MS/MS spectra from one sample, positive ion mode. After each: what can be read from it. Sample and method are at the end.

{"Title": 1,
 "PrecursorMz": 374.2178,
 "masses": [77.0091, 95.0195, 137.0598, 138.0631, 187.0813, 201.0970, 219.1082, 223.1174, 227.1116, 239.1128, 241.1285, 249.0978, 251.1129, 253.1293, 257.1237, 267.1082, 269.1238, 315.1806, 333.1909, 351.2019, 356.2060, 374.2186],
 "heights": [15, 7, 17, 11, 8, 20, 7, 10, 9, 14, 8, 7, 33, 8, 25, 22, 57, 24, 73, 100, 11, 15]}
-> No annotation. CE 27.5.

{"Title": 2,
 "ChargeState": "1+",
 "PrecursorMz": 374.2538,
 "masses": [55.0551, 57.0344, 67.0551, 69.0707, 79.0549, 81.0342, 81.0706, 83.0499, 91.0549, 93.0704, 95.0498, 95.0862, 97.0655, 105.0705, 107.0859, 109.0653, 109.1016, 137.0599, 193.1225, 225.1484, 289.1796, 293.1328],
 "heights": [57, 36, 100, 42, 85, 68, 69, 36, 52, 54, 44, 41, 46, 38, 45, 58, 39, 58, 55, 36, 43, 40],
 "assignment": ["C4H7+", "C3H5O+", "C5H7+", "C5H9+", "C6H7+", "C5H5O+", "C6H9+", "C5H7O+", "C7H7+", "C7H9+", "C6H7O+", "C7H11+", "C6H9O+", "C8H9+", "C8H11+", "C7H9O+", "C8H13+", "C8H9O2+", "C12H17O2+", "C13H21O3+", "", ""]}
-> Ion C19H36NO6+, likely [M+NH4]+ of C19H32O6; structure open. CE 27.5.

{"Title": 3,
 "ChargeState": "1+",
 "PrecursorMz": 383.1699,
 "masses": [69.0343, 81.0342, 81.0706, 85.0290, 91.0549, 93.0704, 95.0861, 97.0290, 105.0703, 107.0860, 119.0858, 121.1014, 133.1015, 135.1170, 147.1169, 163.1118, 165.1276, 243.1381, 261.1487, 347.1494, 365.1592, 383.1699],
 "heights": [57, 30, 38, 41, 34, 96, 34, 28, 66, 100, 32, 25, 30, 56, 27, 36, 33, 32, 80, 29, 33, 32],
 "assignment": ["C4H5O+", "C5H5O+", "C6H9+", "C4H5O2+", "C7H7+", "C7H9+", "C7H11+", "C5H5O2+", "C8H9+", "C8H11+", "C9H11+", "C9H13+", "C10H13+", "C10H15+", "C11H15+", "C11H15O+", "C11H17O+", "C16H19O2+", "C16H21O3+", "C19H23O6+", "", "C19H27O8+ (precursor)"]}
-> The ion is C19H27O8+. CE 27.5.

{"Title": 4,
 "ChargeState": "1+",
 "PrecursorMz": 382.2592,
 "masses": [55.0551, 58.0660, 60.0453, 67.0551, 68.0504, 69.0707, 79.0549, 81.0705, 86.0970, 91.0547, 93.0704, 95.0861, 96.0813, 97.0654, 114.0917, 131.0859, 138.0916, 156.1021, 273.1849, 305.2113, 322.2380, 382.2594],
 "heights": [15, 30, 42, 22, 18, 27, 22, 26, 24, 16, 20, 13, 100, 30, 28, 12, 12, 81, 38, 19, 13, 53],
 "assignment": ["C4H7+", "C3H8N+", "C2H6NO+", "C5H7+", "C4H6N+", "C5H9+", "C6H7+", "C6H9+", "C5H12N+", "C7H7+", "C7H9+", "C7H11+", "C6H10N+", "C6H9O+", "C6H12NO+", "C10H11+", "C8H12NO+", "C8H14NO2+", "C18H25O2+", "C19H29O3+", "C19H32NO3+", "C21H36NO5+ (precursor)"]}
-> The ion is C21H36NO5+. CE 27.5.

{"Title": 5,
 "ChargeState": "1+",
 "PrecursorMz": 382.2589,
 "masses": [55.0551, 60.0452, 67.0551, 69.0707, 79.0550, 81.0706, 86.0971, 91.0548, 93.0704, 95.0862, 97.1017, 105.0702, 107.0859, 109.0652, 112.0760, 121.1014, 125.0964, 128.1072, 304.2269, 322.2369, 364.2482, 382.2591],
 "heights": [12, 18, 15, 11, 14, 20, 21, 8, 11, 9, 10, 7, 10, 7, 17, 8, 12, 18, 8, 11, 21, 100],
 "assignment": ["C4H7+", "C2H6NO+", "C5H7+", "C5H9+", "C6H7+", "C6H9+", "C5H12N+", "C7H7+", "C7H9+", "C7H11+", "C7H13+", "C8H9+", "C8H11+", "C7H9O+", "C6H10NO+", "C9H13+", "C8H13O+", "C7H14NO+", "", "", "", "C21H36NO5+ (precursor)"]}
-> The ion is C21H36NO5+. CE 27.5.

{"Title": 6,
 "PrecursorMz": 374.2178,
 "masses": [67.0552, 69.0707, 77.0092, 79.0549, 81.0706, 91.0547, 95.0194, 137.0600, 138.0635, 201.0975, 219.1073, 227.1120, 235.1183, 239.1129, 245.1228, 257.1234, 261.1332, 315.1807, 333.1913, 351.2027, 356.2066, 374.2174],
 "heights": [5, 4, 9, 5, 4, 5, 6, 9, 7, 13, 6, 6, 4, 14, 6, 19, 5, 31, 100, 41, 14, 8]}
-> No annotation. CE 27.5.

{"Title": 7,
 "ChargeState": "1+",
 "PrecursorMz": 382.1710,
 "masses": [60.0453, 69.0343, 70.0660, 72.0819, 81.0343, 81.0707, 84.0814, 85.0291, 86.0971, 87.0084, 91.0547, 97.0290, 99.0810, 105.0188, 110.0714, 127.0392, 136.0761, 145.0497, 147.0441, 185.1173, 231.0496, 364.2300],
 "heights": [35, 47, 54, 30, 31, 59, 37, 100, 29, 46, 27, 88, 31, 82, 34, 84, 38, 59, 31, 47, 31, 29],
 "assignment": ["", "C4H5O+", "", "", "C5H5O+", "C6H9+", "", "C4H5O2+", "", "C3H3O3+", "C7H7+", "C5H5O2+", "C6H11O+", "C3H5O4+", "", "C6H7O3+", "", "C6H9O4+", "C9H7O2+", "C10H17O3+", "", ""]}
-> The ion is C15H28NO10+. CE 27.5.

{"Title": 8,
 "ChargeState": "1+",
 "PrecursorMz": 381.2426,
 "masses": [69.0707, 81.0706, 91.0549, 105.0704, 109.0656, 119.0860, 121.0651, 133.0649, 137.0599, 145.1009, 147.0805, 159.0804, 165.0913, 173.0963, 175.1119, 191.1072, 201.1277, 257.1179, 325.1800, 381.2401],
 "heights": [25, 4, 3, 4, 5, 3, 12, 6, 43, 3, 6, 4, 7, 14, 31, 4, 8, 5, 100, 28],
 "assignment": ["C5H9+", "", "", "C8H9+", "C7H9O+", "", "C8H9O+", "C9H9O+", "C8H9O2+", "", "C10H11O+", "", "C10H13O2+", "C12H13O+", "C12H15O+", "", "C14H17O+", "C16H17O3+", "C21H25O3+", "C25H33O3+ (precursor)"]}
-> Ion C25H33O3+, likely [M+H]+ of C25H32O3; structure open. CE 27.5.
Possible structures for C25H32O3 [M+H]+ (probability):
  CC(C)=CCc1cc(CCCc2cc(CC=C(C)C)c(O)cc2O)ccc1O (in silico) (0.13)
  not listed (0.87)

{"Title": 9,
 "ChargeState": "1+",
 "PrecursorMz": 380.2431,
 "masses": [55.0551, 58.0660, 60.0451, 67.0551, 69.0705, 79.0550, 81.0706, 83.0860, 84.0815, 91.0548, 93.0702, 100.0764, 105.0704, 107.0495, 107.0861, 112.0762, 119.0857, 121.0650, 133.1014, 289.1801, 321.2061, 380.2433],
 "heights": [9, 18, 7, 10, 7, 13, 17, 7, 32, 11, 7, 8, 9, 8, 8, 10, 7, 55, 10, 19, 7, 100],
 "assignment": ["C4H7+", "C3H8N+", "C2H6NO+", "C5H7+", "C5H9+", "C6H7+", "C6H9+", "C6H11+", "C5H10N+", "C7H7+", "C7H9+", "C5H10NO+", "C8H9+", "C7H7O+", "C8H11+", "C6H10NO+", "C9H11+", "C8H9O+", "C10H13+", "C18H25O3+", "C19H29O4+", "C21H34NO5+ (precursor)"]}
-> The ion is C21H34NO5+. CE 27.5.

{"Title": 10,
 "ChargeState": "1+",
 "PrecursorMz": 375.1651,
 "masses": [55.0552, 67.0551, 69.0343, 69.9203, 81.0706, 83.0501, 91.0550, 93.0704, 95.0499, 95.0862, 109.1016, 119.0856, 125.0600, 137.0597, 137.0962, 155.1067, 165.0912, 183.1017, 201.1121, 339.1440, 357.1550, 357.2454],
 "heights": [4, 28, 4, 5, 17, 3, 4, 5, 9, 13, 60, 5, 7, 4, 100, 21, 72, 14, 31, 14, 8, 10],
 "assignment": ["", "C5H7+", "", "", "C6H9+", "", "C7H7+", "C7H9+", "C6H7O+", "C7H11+", "C8H13+", "C9H11+", "C7H9O2+", "C8H9O2+", "C9H13O+", "C9H15O2+", "C10H13O2+", "C10H15O3+", "C10H17O4+", "C17H23O7+", "C17H25O8+", ""]}
-> Ion C17H27O9+, likely [M+H]+ of C17H26O9; structure open. CE 27.5.

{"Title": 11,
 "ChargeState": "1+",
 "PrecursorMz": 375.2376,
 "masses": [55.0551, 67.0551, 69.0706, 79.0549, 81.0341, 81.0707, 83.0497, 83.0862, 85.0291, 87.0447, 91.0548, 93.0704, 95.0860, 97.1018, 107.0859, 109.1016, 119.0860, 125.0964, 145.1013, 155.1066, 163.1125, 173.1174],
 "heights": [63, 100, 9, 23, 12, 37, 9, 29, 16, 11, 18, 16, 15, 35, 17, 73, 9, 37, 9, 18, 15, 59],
 "assignment": ["C4H7+", "C5H7+", "C5H9+", "C6H7+", "C5H5O+", "C6H9+", "C5H7O+", "C6H11+", "C4H5O2+", "C4H7O2+", "C7H7+", "C7H9+", "C7H11+", "C7H13+", "C8H11+", "C8H13+", "C9H11+", "C8H13O+", "C11H13+", "C9H15O2+", "C11H15O+", "C9H17O3+"]}
-> Ion C19H35O7+, likely [M+H]+ of C19H34O7; structure open. CE 27.5.

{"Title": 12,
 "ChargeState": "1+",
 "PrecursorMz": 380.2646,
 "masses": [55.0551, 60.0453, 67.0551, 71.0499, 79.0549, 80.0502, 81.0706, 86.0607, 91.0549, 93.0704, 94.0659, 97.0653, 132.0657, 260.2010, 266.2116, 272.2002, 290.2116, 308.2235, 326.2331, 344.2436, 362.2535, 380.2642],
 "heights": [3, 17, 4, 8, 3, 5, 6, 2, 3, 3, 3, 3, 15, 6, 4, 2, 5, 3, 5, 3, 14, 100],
 "assignment": ["C4H7+", "C2H6NO+", "C5H7+", "C4H7O+", "C6H7+", "C5H6N+", "C6H9+", "C4H8NO+", "C7H7+", "C7H9+", "C6H8N+", "C6H9O+", "C5H10NO3+", "C17H26NO+", "C16H28NO2+", "", "C18H28NO2+", "C18H30NO3+", "C18H32NO4+", "C18H34NO5+", "", "C18H38NO7+ (precursor)"]}
-> Ion C18H38NO7+, likely [M+H]+ of C18H37NO7; structure open. CE 27.5.

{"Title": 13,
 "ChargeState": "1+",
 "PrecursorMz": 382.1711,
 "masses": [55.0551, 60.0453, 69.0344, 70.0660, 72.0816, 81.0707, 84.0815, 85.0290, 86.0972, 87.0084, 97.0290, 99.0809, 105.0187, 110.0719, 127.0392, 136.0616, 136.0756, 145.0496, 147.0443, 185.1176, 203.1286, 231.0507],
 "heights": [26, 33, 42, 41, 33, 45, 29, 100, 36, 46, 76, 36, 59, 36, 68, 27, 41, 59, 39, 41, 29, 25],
 "assignment": ["C4H7+", "", "C4H5O+", "", "", "C6H9+", "", "C4H5O2+", "", "C3H3O3+", "C5H5O2+", "C6H11O+", "C3H5O4+", "", "C6H7O3+", "", "", "C6H9O4+", "C9H7O2+", "C10H17O3+", "C10H19O4+", ""]}
-> The ion is C15H28NO10+. CE 27.5.

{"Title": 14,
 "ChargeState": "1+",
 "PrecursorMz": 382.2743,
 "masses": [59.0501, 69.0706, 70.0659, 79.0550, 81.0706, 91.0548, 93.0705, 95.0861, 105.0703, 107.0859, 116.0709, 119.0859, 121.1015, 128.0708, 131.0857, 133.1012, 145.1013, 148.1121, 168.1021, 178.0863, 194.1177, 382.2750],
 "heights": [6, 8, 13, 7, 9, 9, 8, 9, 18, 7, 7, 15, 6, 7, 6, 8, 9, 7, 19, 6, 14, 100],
 "assignment": ["C3H7O+", "C5H9+", "C4H8N+", "C6H7+", "C6H9+", "C7H7+", "C7H9+", "C7H11+", "C8H9+", "C8H11+", "C5H10NO2+", "C9H11+", "C9H13+", "C6H10NO2+", "C10H11+", "C10H13+", "C11H13+", "C10H14N+", "C9H14NO2+", "C10H12NO2+", "C11H16NO2+", "C25H36NO2+ (precursor)"]}
-> The ion is C25H36NO2+. CE 27.5.

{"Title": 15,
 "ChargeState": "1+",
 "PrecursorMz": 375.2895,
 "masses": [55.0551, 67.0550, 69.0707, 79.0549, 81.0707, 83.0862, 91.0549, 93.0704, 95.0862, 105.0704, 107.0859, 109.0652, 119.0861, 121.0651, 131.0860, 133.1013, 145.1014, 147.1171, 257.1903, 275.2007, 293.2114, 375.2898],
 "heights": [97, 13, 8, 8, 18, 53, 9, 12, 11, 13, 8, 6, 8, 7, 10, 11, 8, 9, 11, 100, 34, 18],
 "assignment": ["C4H7+", "C5H7+", "C5H9+", "C6H7+", "C6H9+", "C6H11+", "C7H7+", "C7H9+", "C7H11+", "C8H9+", "C8H11+", "C7H9O+", "C9H11+", "C8H9O+", "C10H11+", "C10H13+", "C11H13+", "C11H15+", "C18H25O+", "C18H27O2+", "C18H29O3+", "C24H39O3+ (precursor)"]}
-> The ion is C24H39O3+. CE 27.5.

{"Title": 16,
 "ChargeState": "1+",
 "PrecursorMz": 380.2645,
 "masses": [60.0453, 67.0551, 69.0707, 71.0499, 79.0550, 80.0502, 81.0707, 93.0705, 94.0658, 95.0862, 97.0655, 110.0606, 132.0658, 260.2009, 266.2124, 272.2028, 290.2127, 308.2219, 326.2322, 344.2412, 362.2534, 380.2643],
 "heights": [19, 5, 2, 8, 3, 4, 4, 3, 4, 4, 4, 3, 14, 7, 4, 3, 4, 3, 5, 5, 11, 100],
 "assignment": ["C2H6NO+", "C5H7+", "C5H9+", "C4H7O+", "C6H7+", "C5H6N+", "C6H9+", "C7H9+", "C6H8N+", "C7H11+", "C6H9O+", "C6H8NO+", "C5H10NO3+", "C17H26NO+", "C16H28NO2+", "", "C18H28NO2+", "", "", "", "", "C18H38NO7+ (precursor)"]}
-> Ion C18H38NO7+, likely [M+H]+ of C18H37NO7; structure open. Class: Pyrrolidines. CE 27.5.

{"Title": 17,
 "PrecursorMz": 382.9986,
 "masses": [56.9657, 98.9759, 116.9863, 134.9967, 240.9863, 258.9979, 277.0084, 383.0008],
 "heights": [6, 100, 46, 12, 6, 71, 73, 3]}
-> Unassigned. CE 27.5.

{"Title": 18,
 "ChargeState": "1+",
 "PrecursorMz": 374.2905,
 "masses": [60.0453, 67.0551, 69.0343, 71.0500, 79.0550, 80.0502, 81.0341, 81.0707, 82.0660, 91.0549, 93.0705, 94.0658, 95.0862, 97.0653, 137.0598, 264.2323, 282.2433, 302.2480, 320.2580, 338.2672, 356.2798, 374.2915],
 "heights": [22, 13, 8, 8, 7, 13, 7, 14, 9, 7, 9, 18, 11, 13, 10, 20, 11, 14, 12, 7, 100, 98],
 "assignment": ["C2H6NO+", "C5H7+", "C4H5O+", "C4H7O+", "C6H7+", "C5H6N+", "C5H5O+", "C6H9+", "C5H8N+", "C7H7+", "C7H9+", "C6H8N+", "C7H11+", "C6H9O+", "C8H9O2+", "C17H30NO+", "C17H32NO2+", "C20H32NO+", "", "", "C20H38NO4+", "C20H40NO5+ (precursor)"]}
-> Ion C20H40NO5+, likely [M+H]+ of C20H39NO5; structure open. CE 27.5.
Possible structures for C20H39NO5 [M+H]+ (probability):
  O=C(CCCCO)CCCCCCCCCCC1NC(CO)C(O)C1O (in silico) (0.11)
  O=C(CCCCCO)CCCCCCCCCC1NC(CO)C(O)C1O (in silico) (0.09)
  not listed (0.80)

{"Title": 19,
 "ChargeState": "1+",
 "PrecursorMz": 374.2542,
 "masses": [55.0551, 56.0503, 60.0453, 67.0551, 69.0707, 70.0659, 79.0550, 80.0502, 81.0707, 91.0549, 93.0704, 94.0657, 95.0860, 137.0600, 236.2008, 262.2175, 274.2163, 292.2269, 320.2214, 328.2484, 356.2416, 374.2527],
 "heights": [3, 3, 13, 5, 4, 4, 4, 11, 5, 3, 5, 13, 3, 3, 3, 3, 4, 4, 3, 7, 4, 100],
 "assignment": ["C4H7+", "C3H6N+", "C2H6NO+", "C5H7+", "C5H9+", "C4H8N+", "C6H7+", "C5H6N+", "C6H9+", "C7H7+", "C7H9+", "C6H8N+", "C7H11+", "C8H9O2+", "C15H26NO+", "C17H28NO+", "", "", "", "C18H34NO4+", "", "C19H36NO6+ (precursor)"]}
-> Ion C19H36NO6+, likely [M+H]+ of C19H35NO6; structure open. CE 27.5.
Possible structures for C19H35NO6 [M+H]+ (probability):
  O=C(CCCCO)CCCCCCCCCC1NC(C(=O)O)C(O)C1O (in silico) (0.13)
  OCC1NC(C(O)CCCCC2CCCC3(CCCCO3)O2)C(O)C1O (in silico) (0.03)
  OCC1NC(C(O)CCCCCC2CCCC3(CCCO3)O2)C(O)C1O (in silico) (0.03)
  not listed (0.81)

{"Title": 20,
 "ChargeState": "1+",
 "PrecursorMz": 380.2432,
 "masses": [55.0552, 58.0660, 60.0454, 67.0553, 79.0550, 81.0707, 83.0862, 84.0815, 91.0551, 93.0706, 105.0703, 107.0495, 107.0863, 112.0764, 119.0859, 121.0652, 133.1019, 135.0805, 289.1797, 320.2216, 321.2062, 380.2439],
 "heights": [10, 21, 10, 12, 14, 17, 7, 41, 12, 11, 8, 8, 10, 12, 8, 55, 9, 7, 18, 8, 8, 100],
 "assignment": ["C4H7+", "C3H8N+", "C2H6NO+", "C5H7+", "C6H7+", "C6H9+", "C6H11+", "C5H10N+", "C7H7+", "C7H9+", "C8H9+", "C7H7O+", "C8H11+", "C6H10NO+", "C9H11+", "C8H9O+", "C10H13+", "C9H11O+", "C18H25O3+", "", "C19H29O4+", "C21H34NO5+ (precursor)"]}
-> The ion is C21H34NO5+. CE 27.5.

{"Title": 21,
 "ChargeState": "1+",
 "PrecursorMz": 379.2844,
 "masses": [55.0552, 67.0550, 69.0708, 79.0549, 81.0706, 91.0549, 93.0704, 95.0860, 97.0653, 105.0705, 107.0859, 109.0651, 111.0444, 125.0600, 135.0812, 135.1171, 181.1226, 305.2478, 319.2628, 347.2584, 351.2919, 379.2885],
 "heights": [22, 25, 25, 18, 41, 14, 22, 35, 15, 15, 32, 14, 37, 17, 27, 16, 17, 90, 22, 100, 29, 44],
 "assignment": ["C4H7+", "C5H7+", "C5H9+", "C6H7+", "C6H9+", "C7H7+", "C7H9+", "C7H11+", "C6H9O+", "C8H9+", "C8H11+", "C7H9O+", "C6H7O2+", "C7H9O2+", "C9H11O+", "C10H15+", "C11H17O2+", "C20H33O2+", "", "C22H35O3+", "", "C23H39O4+ (precursor)"]}
-> The ion is C23H39O4+. CE 27.5.

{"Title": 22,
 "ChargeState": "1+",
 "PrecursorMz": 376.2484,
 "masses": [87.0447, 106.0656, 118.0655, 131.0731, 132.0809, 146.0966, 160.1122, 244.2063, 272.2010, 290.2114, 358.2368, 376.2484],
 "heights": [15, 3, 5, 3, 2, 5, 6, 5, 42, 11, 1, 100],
 "assignment": ["C4H7O2+", "C7H8N+", "C8H8N+", "", "C9H10N+", "C10H12N+", "C11H14N+", "C17H26N+", "C18H26NO+", "C18H28NO2+", "", "C22H34NO4+ (precursor)"]}
-> Ion formula probably C22H34NO4+. CE 27.5.

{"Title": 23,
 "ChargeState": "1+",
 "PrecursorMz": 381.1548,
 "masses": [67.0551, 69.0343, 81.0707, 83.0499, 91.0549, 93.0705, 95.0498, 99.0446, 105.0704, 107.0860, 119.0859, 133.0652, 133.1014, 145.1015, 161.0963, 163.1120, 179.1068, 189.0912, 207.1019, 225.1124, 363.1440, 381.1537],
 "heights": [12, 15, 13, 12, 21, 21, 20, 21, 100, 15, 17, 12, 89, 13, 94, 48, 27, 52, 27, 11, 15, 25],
 "assignment": ["C5H7+", "C4H5O+", "C6H9+", "C5H7O+", "C7H7+", "C7H9+", "C6H7O+", "C5H7O2+", "C8H9+", "C8H11+", "C9H11+", "C9H9O+", "C10H13+", "C11H13+", "C11H13O+", "C11H15O+", "C11H15O2+", "C12H13O2+", "C12H15O3+", "C12H17O4+", "C19H23O7+", "C19H25O8+ (precursor)"]}
-> The ion is C19H25O8+. CE 27.5.

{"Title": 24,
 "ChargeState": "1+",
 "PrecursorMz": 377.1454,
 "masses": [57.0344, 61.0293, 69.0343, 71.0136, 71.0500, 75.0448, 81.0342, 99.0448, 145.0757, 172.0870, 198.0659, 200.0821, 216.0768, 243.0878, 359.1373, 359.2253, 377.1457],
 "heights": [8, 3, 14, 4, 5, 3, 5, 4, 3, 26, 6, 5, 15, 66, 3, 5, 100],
 "assignment": ["C3H5O+", "C2H5O2+", "C4H5O+", "C3H3O2+", "C4H7O+", "C3H7O2+", "C5H5O+", "C5H7O2+", "", "C10H10N3+", "C11H8N3O+", "C11H10N3O+", "C11H10N3O2+", "", "", "", "C17H21N4O6+ (precursor)"]}
-> Riboflavin, C17H20N4O6, [M+H]+, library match (level 2). SMILES Cc1cc2nc3c(=O)[nH]c(=O)nc-3n(CC(O)C(O)C(O)CO)c2cc1C. CE 27.5.

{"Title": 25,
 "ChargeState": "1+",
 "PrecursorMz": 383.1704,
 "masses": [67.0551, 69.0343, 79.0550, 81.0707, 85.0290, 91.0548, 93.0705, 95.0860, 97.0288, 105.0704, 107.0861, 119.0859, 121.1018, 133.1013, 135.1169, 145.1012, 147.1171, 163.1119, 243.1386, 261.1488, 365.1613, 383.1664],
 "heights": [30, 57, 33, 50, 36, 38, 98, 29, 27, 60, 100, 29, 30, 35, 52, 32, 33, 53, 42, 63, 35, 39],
 "assignment": ["C5H7+", "C4H5O+", "C6H7+", "C6H9+", "C4H5O2+", "C7H7+", "C7H9+", "C7H11+", "C5H5O2+", "C8H9+", "C8H11+", "C9H11+", "C9H13+", "C10H13+", "C10H15+", "C11H13+", "C11H15+", "C11H15O+", "C16H19O2+", "C16H21O3+", "C19H25O7+", ""]}
-> Formula only (level 4): C19H26O8, [M+H]+. CE 27.5.

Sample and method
Study organism: Broussonetia papyrifera
Acquired on: Q Exactive
Study: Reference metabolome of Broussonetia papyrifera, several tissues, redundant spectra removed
